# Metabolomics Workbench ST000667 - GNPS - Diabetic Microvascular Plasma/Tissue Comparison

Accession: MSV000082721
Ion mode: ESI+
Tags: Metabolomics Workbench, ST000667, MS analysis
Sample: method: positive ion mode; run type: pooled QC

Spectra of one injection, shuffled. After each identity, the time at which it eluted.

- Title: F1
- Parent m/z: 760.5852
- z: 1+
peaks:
184.0733 : 184 C5H15NO4P+
281.0483 : 66
282.0501 : 43
283.0514 : 35
355.0724 : 44
371.0585 : 35
416.0385 : 40
429.0808 : 32
430.0920 : 28
431.0871 : 30
505.1094 : 41
743.6234 : 42
758.1257 : 34
760.5854 : 1000 C42H83NO8P+ precursor
ID: phosphatidylcholine; PC 34:1; C42H82NO8P; [M+H]+. RT 8.97 min.

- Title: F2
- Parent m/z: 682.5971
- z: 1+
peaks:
383.3159 : 630 C23H43O4+
409.3311 : 1000 C25H45O4+
411.3468 : 71 C25H47O4+
549.4861 : 95 C35H65O4+
577.5180 : 931 C37H69O4+
682.5948 : 782 C41H80NO6+ precursor
ID: Lipid: TG 38:1 (C41H76O6, [M+NH4]+). RT 8.92 min.

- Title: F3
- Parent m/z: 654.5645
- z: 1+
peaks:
355.2842 : 170 C21H39O4+
381.3001 : 696 C23H41O4+
383.3151 : 418 C23H43O4+
409.3306 : 81 C25H45O4+
549.4858 : 579 C35H65O4+
577.5183 : 89 C37H69O4+ loss of C2H7NO2
654.5632 : 1000 C39H76NO6+ precursor
ID: Likely formula C39H72O6 ([M+NH4]+, ion C39H76NO6+). Likely class: Glycerolipids. (p = 0.99). RT 8.49 min.

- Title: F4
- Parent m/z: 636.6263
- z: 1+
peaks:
250.2529 : 89 C17H32N+
264.2684 : 396 C18H34N+
282.2789 : 56 C18H36NO+
600.6061 : 92 C41H78NO+ loss of 2 H2O
618.6157 : 1000 C41H80NO2+ loss of H2O
636.6271 : 243 C41H82NO3+ precursor
ID: Lipid: Cer 18:1;O2/23:0 (C41H81NO3, [M+H]+). RT 8.80 min.

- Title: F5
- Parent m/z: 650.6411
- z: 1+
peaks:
252.2688 : 62 C17H34N+
264.2689 : 577 C18H34N+
282.2777 : 71
614.6203 : 101
632.6318 : 1000 C42H82NO2+ loss of H2O
650.6398 : 189 C42H84NO3+ precursor
ID: Head-group and chain ions give ceramide: Cer 18:1;O2/24:0, C42H83NO3, [M+H]+. RT 8.45 min.

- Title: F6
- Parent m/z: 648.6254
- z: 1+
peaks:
262.2531 : 120 C18H32N+
264.2677 : 338 C18H34N+
282.2798 : 51 C18H36NO+
287.2361 : 44 C20H31O+
361.2768 : 51
612.6059 : 104 C42H78NO+ loss of 2 H2O
613.5516 : 56
630.6152 : 1000
631.5659 : 135
648.6245 : 301 C42H82NO3+ precursor
ID: Fragments are those of a ceramide. Mass fits Cer 42:2;O2, C42H81NO3, as [M+H]+. RT 8.58 min.

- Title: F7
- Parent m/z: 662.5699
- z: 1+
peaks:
203.1800 : 71 C15H23+
269.2270 : 106 C20H29+
287.2377 : 181 C20H31O+
341.3056 : 1000 C21H41O3+
361.2741 : 212 C23H37O3+
627.5323 : 171 C41H71O4+ loss of H2O + NH3
645.5438 : 310 C41H73O5+ loss of NH3
662.5682 : 419 C41H76NO5+ precursor
ID: diacylglycerol; DG 18:0_20:4; C41H72O5; [M+NH4]+. Chain lengths come from the fragments; sn-positions and double-bond positions are open. RT 8.11 min.

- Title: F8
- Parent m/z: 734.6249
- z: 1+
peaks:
263.2387 : 22 C18H31O+
407.3174 : 53 C25H43O4+
409.3316 : 26 C25H45O4+
435.3475 : 408 C27H47O4+
437.3628 : 388 C27H49O4+
463.3799 : 21 C29H51O4+
547.4703 : 20 C35H63O4+
573.4840 : 22
601.5180 : 471 C39H69O4+
629.5516 : 82 C41H73O4+
717.5977 : 68
734.6277 : 1000 C45H84NO6+ precursor
ID: Level 3: TG 42:3 | C45H80O6 | [M+NH4]+. RT 9.06 min.

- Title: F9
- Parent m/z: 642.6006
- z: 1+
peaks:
341.3043 : 278 C21H41O3+
607.5635 : 1000 C39H75O4+ loss of H2O + NH3
ID: Lipid: DG 18:0_18:0 (C39H76O5, [M+NH4]+). RT 8.91 min.

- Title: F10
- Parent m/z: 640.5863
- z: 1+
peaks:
339.2898 : 608 C21H39O3+
341.3051 : 628 C21H41O3+
605.5494 : 1000 C39H73O4+ loss of H2O + NH3
623.5576 : 86
640.5865 : 342 C39H78NO5+ precursor
ID: diacylglycerol; DG 18:0_18:1; C39H74O5; [M+NH4]+. RT 8.49 min.
